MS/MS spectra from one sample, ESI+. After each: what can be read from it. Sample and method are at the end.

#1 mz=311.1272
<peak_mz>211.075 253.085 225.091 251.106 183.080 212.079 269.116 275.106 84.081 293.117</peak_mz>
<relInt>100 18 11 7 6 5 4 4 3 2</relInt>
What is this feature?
Composition C19H19O4+; not identified further. Estimated probability 1.00. Retention time: 2.3 min.
Fragment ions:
  253.085 C16H13O3+
  251.106 C17H15O2+
  225.091 C15H13O2+
  211.075 C14H11O2+
  183.080 C13H11O+

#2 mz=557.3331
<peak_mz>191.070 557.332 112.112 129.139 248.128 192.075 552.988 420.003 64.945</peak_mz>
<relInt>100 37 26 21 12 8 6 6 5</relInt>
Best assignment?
Likely formula C30H44N4O6 ([M+H]+, ion C30H45N4O6+). Estimated probability 0.93. Retention time: 2.3 min.
Fragment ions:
  557.332 precursor
  248.128 C14H18NO3+
  191.070 C11H11O3+
  129.139 C7H17N2+
  112.112 C7H14N+

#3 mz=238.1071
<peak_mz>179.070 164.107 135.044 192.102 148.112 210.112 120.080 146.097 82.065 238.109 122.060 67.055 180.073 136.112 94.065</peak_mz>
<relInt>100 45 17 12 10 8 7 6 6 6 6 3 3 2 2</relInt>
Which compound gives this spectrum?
Likely formula C12H15NO4 ([M+H]+, ion C12H16NO4+). Estimated probability 0.76. Retention time: 2.4 min.
Fragment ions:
  238.109 precursor
  210.112 C11H16NO3+
  192.102 C11H14NO2+
  179.070 C10H11O3+
  164.107 C10H14NO+
  148.112 C10H14N+
  146.097 C10H12N+
  135.044 C8H7O2+
  122.060 C7H8NO+
  120.080 C8H10N+
  82.065 C5H8N+

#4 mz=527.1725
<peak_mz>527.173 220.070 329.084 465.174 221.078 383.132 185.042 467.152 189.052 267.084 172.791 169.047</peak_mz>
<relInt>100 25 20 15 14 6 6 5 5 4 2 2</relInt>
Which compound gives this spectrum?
Likely formula C22H32O13 ([M+Na]+, ion C22H32NaO13+). Class: Saccharolipids. Estimated probability 0.98. Retention time: 2.5 min.
Structure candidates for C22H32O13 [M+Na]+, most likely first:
  COc1cc(CCO)cc(OC)c1OC1OC(COC(=O)CC(C)(O)CC(=O)O)C(O)C(O)C1O (in silico) (0.10)
  COc1cc(CC(O)CO)ccc1OC1OC(COC(=O)CC(C)(O)CC(=O)O)C(O)C(O)C1O (in silico) (0.04)
  other (0.86)
Fragment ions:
  527.173 precursor
  467.152 C20H28NaO11+
  465.174 C21H30NaO10+
  383.132 C16H24NaO9+
  329.084 C12H18NaO9+
  267.084 C11H16NaO6+
  221.078 C10H14NaO4+
  220.070 C10H13NaO4+•
  189.052 C9H10NaO3+
  185.042 C6H10NaO5+
  169.047 C6H10NaO4+

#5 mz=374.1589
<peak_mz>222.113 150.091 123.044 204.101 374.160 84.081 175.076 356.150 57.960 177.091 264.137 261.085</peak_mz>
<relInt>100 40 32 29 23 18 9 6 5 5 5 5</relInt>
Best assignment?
Likely formula C20H23NO6 ([M+H]+, ion C20H24NO6+). Estimated probability 0.95. Retention time: 2.5 min.
Structure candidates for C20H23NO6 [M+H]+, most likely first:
  Oc1ccc(C2Oc3cc(O)c(C4CCCCN4)c(O)c3CC2O)cc1O (in silico) (0.08)
  Oc1ccc(C2Oc3c(c(O)cc(O)c3C3CCCCN3)CC2O)cc1O (in silico) (0.04)
  other (0.88)
Fragment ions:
  374.160 precursor
  356.150 C20H22NO5+
  222.113 C12H16NO3+
  204.101 C12H14NO2+
  177.091 C11H13O2+
  175.076 C11H11O2+
  150.091 C9H12NO+
  123.044 C7H7O2+
  84.081 C5H10N+

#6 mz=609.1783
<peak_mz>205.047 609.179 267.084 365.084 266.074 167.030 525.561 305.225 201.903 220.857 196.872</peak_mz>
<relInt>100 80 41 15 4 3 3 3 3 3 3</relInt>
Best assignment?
Likely formula C26H34O15 ([M+Na]+, ion C26H34NaO15+). Class: Tannins. Estimated probability 0.96. Retention time: 2.5 min.
Structure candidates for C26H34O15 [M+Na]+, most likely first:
  COc1cc(C(=O)OCC2OC(OC(CO)C(O)c3cc(OC)c(O)c(OC)c3)C(O)C(O)C2O)cc(OC)c1O (0.22)
  COc1cc(C(=O)OCC2OC(Oc3c(OC)cc(C(O)C(O)CO)cc3OC)C(O)C(O)C2O)cc(OC)c1O (in silico) (0.15)
  other (0.63)
Fragment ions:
  609.179 precursor
  365.084 C15H18NaO9+
  267.084 C11H16NaO6+
  205.047 C9H10NaO4+

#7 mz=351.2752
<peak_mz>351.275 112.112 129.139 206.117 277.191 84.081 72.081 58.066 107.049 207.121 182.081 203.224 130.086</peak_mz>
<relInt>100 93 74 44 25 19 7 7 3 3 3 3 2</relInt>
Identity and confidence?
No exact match. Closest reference: FA 8:2;O amide of spermine ([M+H-H2O]+ 323.2805), shifted by +27.9949 (+CO). 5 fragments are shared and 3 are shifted. That gives C19H35N4O2+. The scaffold is a hypothesis. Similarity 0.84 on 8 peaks. Retention time: 2.5 min.
Fragment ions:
  351.275 precursor
  277.191 C16H25N2O2+
  206.117 C12H16NO2+
  129.139 C7H17N2+
  112.112 C7H14N+
  84.081 C5H10N+
  72.081 C4H10N+
  58.066 C3H8N+

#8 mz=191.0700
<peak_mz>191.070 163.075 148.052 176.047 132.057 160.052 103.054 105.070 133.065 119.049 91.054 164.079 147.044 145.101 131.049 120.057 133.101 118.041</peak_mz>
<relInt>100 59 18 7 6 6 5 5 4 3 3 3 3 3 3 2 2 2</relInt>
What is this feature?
Composition C11H11O3+; not identified further. Estimated probability 1.00. Retention time: 2.5 min.
Fragment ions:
  191.070 precursor
  176.047 C10H8O3+•
  163.075 C10H11O2+
  148.052 C9H8O2+•
  147.044 C9H7O2+
  133.065 C9H9O+
  132.057 C9H8O+•
  131.049 C9H7O+
  119.049 C8H7O+
  105.070 C8H9+
  103.054 C8H7+
  91.054 C7H7+

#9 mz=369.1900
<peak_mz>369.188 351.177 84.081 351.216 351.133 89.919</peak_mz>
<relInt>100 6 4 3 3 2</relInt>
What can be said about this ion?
Unassigned. Retention time: 2.5 min.

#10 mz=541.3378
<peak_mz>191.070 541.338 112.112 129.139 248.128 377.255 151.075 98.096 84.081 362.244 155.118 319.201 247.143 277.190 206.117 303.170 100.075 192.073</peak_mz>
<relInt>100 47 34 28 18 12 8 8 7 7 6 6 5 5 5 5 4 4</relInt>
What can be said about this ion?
Likely formula C30H44N4O5 ([M+H]+, ion C30H45N4O5+). Estimated probability 0.90. Retention time: 2.5 min.
Fragment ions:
  541.338 precursor
  377.255 C20H33N4O3+
  362.244 C20H32N3O3+
  319.201 C18H27N2O3+
  303.170 C17H23N2O3+
  248.128 C14H18NO3+
  247.143 C14H19N2O2+
  206.117 C12H16NO2+
  191.070 C11H11O3+
  155.118 C8H15N2O+
  151.075 C9H11O2+
  129.139 C7H17N2+
  112.112 C7H14N+
  100.075 C5H10NO+
  98.096 C6H12N+
  84.081 C5H10N+

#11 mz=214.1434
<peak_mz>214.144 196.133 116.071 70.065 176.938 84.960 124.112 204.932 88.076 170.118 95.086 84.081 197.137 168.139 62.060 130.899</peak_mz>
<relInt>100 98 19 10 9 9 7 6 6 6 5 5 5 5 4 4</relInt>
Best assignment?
Composition C11H20NO3+; not identified further. Estimated probability 0.99. Retention time: 2.6 min.
Fragment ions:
  214.144 precursor
  196.133 C11H18NO2+
  170.118 C9H16NO2+
  168.139 C10H18NO+
  124.112 C8H14N+
  116.071 C5H10NO2+
  95.086 C7H11+
  88.076 C4H10NO+
  84.081 C5H10N+
  70.065 C4H8N+
  62.060 C2H8NO+

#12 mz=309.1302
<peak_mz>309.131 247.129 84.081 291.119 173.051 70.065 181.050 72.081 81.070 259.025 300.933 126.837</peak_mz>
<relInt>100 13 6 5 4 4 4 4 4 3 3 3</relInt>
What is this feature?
Ion C12H17N6O4+; neutral C12H16N6O4, RDBE 8; structure open. Retention time: 2.6 min.
Fragment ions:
  309.131 precursor
  291.119 C12H15N6O3+
  247.129 C11H15N6O+
  84.081 C5H10N+
  81.070 C6H9+
  72.081 C4H10N+
  70.065 C4H8N+

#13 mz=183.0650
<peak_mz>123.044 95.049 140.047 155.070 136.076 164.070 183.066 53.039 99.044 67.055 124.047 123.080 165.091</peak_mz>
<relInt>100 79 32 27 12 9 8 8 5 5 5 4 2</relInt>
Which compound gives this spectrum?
[M+H]+ of Syringaldehyde (C9H10O4); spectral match. COc1cc(C=O)cc(OC)c1O No standard was run, so an isomer is possible. Class: Benzenoids > Phenols. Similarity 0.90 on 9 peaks. Retention time: 2.7 min.
Fragment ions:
  183.066 precursor
  155.070 C8H11O3+
  140.047 C7H8O3+•
  123.044 C7H7O2+
  95.049 C6H7O+
  67.055 C5H7+
  53.039 C4H5+

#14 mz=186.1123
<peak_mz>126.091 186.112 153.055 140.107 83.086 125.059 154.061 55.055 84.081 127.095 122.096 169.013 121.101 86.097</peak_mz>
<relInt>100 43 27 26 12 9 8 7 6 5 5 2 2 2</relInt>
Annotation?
Composition C9H16NO3+; not identified further. Estimated probability 0.99. Retention time: 2.7 min.
Fragment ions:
  186.112 precursor
  140.107 C8H14NO+
  126.091 C7H12NO+
  125.059 C7H9O2+
  122.096 C8H12N+
  84.081 C5H10N+
  83.086 C6H11+
  55.055 C4H7+

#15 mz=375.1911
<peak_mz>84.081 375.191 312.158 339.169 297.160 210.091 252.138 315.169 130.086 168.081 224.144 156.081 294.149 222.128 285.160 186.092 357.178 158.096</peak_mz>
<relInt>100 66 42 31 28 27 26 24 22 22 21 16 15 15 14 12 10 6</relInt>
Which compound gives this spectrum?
Likely formula C20H26N2O5 ([M+H]+, ion C20H27N2O5+). Estimated probability 0.88. Retention time: 2.7 min.
Fragment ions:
  375.191 precursor
  339.169 C20H23N2O3+
  312.158 C19H22NO3+
  297.160 C18H21N2O2+
  294.149 C19H20NO2+
  285.160 C17H21N2O2+
  252.138 C17H18NO+
  224.144 C16H18N+
  222.128 C16H16N+
  210.091 C14H12NO+
  186.092 C12H12NO+
  168.081 C12H10N+
  158.096 C11H12N+
  156.081 C11H10N+
  130.086 C6H12NO2+
  84.081 C5H10N+

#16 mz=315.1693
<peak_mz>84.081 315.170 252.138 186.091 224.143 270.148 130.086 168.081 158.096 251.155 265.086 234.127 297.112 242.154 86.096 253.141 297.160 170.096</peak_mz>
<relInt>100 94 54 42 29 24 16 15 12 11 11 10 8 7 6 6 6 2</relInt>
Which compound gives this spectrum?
Composition C18H23N2O3+; not identified further. Estimated probability 0.91. Retention time: 2.7 min.
Fragment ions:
  315.170 precursor
  297.160 C18H21N2O2+
  270.148 C17H20NO2+
  252.138 C17H18NO+
  251.155 C17H19N2+
  242.154 C16H20NO+
  234.127 C17H16N+
  224.143 C16H18N+
  186.091 C12H12NO+
  168.081 C12H10N+
  158.096 C11H12N+
  130.086 C6H12NO2+
  86.096 C5H12N+
  84.081 C5H10N+

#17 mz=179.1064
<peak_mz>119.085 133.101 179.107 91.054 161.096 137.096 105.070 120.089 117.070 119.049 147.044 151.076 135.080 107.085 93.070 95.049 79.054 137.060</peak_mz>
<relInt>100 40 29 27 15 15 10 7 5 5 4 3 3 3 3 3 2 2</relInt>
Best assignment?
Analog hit: 3-hydroxy-4,6-nonadienoic acid | CCC=CC=CC(O)CC(=O)O | [M+H-H2O]+ | delta +26.0157 | +C2H2. 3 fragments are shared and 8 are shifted. That gives C11H15O2+. Probably C2H2 more (two carbons and a double bond); the site is not known. The link is tentative. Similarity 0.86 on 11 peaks. Retention time: 2.7 min.
Fragment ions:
  179.107 precursor
  161.096 C11H13O+
  137.096 C9H13O+
  137.060 C8H9O2+
  135.080 C9H11O+
  133.101 C10H13+
  119.085 C9H11+
  117.070 C9H9+
  107.085 C8H11+
  105.070 C8H9+
  95.049 C6H7O+
  93.070 C7H9+
  91.054 C7H7+
  79.054 C6H7+

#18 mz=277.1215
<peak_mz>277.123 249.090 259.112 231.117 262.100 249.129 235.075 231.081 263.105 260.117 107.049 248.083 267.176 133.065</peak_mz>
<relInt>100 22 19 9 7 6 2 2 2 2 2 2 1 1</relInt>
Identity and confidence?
Composition C19H17O2+; not identified further. Estimated probability 1.00. Retention time: 2.8 min.
Fragment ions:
  277.123 precursor
  259.112 C19H15O+
  249.090 C17H13O2+
  235.075 C16H11O2+
  231.117 C18H15+
  133.065 C9H9O+
  107.049 C7H7O+

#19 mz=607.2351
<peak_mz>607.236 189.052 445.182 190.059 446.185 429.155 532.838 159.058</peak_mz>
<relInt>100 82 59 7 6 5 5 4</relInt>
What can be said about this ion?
Likely formula C28H40O13 ([M+Na]+, ion C28H40NaO13+). Class: Lignan glycosides. Estimated probability 0.96. Retention time: 2.9 min.
Structure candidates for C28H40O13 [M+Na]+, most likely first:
  COc1cc(CC(CO)C(CO)Cc2cc(OC)c(OC3OC(CO)C(O)C(O)C3O)c(OC)c2)cc(OC)c1O (0.45)
  COCC(Cc1cc(OC)c(O)c(OC)c1)C(COC1OC(CO)C(O)C(O)C1O)Cc1cc(O)c(O)c(OC)c1 (0.04)
  COc1cc(CC(CO)C(COC2OC(CO)C(O)C(O)C2O)Cc2cc(OC)c(O)c(OC)c2)cc(OC)c1O (0.03)
  other (0.48)
Fragment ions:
  607.236 precursor
  445.182 C22H30NaO8+
  189.052 C9H10NaO3+

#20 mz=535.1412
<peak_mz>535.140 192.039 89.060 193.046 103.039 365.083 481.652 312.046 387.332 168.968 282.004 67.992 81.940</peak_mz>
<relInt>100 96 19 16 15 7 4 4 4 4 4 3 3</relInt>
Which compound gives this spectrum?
Likely formula C23H28O13 ([M+Na]+, ion C23H28NaO13+). Class: Tannins. Estimated probability 0.95. Retention time: 2.9 min.
Structure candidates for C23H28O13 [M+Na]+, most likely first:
  COc1cc(OC2OC(COC(=O)c3cc(OC)c(O)c(OC)c3)C(O)C(O)C2O)cc(OC)c1O (in silico) (0.15)
  COc1cc(C(=O)OCC2OC(Oc3c(OC)cc(O)cc3OC)C(O)C(O)C2O)cc(OC)c1O (0.13)
  COc1cc(C(=O)OCC2OC(Oc3cc(O)c(OC)c(OC)c3)C(O)C(O)C2O)cc(OC)c1O (0.09)
  other (0.63)
Fragment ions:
  535.140 precursor
  365.083 C15H18NaO9+
  192.039 C8H9NaO4+•
  103.039 C4H7O3+
  89.060 C4H9O2+

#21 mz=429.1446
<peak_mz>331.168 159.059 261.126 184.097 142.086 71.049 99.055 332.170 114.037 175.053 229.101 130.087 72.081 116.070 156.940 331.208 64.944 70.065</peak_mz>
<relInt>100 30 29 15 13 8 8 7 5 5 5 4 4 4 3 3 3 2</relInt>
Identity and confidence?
Likely formula C15H29N2O8PS ([M+H]+, ion C15H30N2O8PS+). Class: Carboxylic acids and derivatives. Estimated probability 0.93. Retention time: 2.9 min.
Structure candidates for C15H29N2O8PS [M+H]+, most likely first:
  butanoyl-4'-phosphopantetheine, CCCC(=O)SCCNC(=O)CCNC(=O)C(O)C(C)(C)COP(=O)(O)O (0.48)
  other (0.52)
Fragment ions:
  331.168 C15H27N2O4S+
  261.126 C11H21N2O3S+
  229.101 C8H22O3PS+
  184.097 C9H14NO3+
  159.059 C6H11N2OS+
  142.086 C7H12NO2+
  130.087 C6H12NO2+
  114.037 C5H8NS+
  99.055 C4H7N2O+
  72.081 C4H10N+
  71.049 C4H7O+

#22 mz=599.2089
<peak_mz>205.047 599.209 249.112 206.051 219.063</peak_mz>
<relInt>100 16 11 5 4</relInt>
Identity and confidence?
Likely formula C29H36O12 ([M+Na]+, ion C29H36NaO12+). Estimated probability 0.99. Retention time: 2.9 min.
Fragment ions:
  599.209 precursor
  249.112 C14H17O4+
  205.047 C9H10NaO4+

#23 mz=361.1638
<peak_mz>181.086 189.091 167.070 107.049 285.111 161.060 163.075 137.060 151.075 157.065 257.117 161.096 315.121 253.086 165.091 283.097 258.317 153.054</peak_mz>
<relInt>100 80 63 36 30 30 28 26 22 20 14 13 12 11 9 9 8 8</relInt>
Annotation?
Composition C20H25O6+; not identified further. Estimated probability 1.00. Retention time: 3.0 min.
Fragment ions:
  285.111 C17H17O4+
  283.097 C17H15O4+
  257.117 C16H17O3+
  189.091 C12H13O2+
  181.086 C10H13O3+
  167.070 C9H11O3+
  165.091 C10H13O2+
  163.075 C10H11O2+
  161.096 C11H13O+
  161.060 C10H9O2+
  157.065 C11H9O+
  153.054 C8H9O3+
  151.075 C9H11O2+
  137.060 C8H9O2+
  107.049 C7H7O+

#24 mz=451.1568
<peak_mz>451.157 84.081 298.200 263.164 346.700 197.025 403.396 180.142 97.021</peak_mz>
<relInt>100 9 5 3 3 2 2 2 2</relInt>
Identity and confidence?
Unassigned. Retention time: 3.1 min.

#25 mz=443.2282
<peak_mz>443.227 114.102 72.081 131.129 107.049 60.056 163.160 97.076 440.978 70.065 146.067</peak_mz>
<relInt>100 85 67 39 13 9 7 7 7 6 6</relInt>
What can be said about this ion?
Likely formula C23H30N4O5 ([M+H]+, ion C23H31N4O5+). Estimated probability 0.95. Retention time: 3.1 min.
Fragment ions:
  443.227 precursor
  131.129 C5H15N4+
  114.102 C5H12N3+
  107.049 C7H7O+
  97.076 C5H9N2+
  72.081 C4H10N+
  70.065 C4H8N+

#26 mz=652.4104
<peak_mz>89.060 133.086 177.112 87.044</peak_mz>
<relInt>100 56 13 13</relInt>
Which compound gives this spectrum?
C28H58O15, [M+NH4]+: HO-PEG14-OH or an isomer (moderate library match). C(COCCOCCOCCOCCOCCOCCOCCO)OCCOCCOCCOCCOCCOCCO. Retention time: 3.1 min.
Fragment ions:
  177.112 C8H17O4+
  133.086 C6H13O3+
  89.060 C4H9O2+
  87.044 C4H7O2+

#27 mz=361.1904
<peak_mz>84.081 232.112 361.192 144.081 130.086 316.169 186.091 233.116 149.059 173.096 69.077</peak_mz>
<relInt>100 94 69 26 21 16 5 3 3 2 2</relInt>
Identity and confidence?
Formula only (level 4): C23H24N2O2, [M+H]+. Retention time: 3.2 min.
Fragment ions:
  361.192 precursor
  316.169 C22H22NO+
  232.112 C17H14N+
  186.091 C12H12NO+
  144.081 C10H10N+
  130.086 C6H12NO2+
  84.081 C5H10N+

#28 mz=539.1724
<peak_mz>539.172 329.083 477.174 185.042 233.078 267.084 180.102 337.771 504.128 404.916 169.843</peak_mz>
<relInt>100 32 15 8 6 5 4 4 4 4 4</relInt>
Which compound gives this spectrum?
Likely formula C23H32O13 ([M+Na]+, ion C23H32NaO13+). Class: Saccharolipids. Estimated probability 0.95. Retention time: 3.2 min.
Structure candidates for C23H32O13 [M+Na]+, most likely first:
  COc1cc(C=CCO)cc(OC)c1OC1OC(COC(=O)CC(C)(O)CC(=O)O)C(O)C(O)C1O (0.44)
  COC(=O)CCc1ccc(OC)cc1OC1OC(COC(=O)CC(C)(O)CC(=O)O)C(O)C(O)C1O (0.05)
  other (0.51)
Fragment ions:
  539.172 precursor
  477.174 C22H30NaO10+
  329.083 C12H18NaO9+
  267.084 C11H16NaO6+
  233.078 C11H14NaO4+
  185.042 C6H10NaO5+

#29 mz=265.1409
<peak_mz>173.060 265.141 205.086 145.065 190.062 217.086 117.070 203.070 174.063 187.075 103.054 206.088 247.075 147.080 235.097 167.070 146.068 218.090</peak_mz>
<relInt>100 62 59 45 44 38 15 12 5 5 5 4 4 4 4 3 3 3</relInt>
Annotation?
No confident match or formula. Retention time: 3.2 min.

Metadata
Species: Homo sapiens
Acquired on: Q Exactive
Time: visit 2
Material: stool
Treatment: baseline (normal sleep)
Extract: ethanol-water (9:1)
Method: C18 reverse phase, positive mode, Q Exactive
Title: ONR Primary - Stool
Tags: metabolomics, GNPS, Humans, Sleep
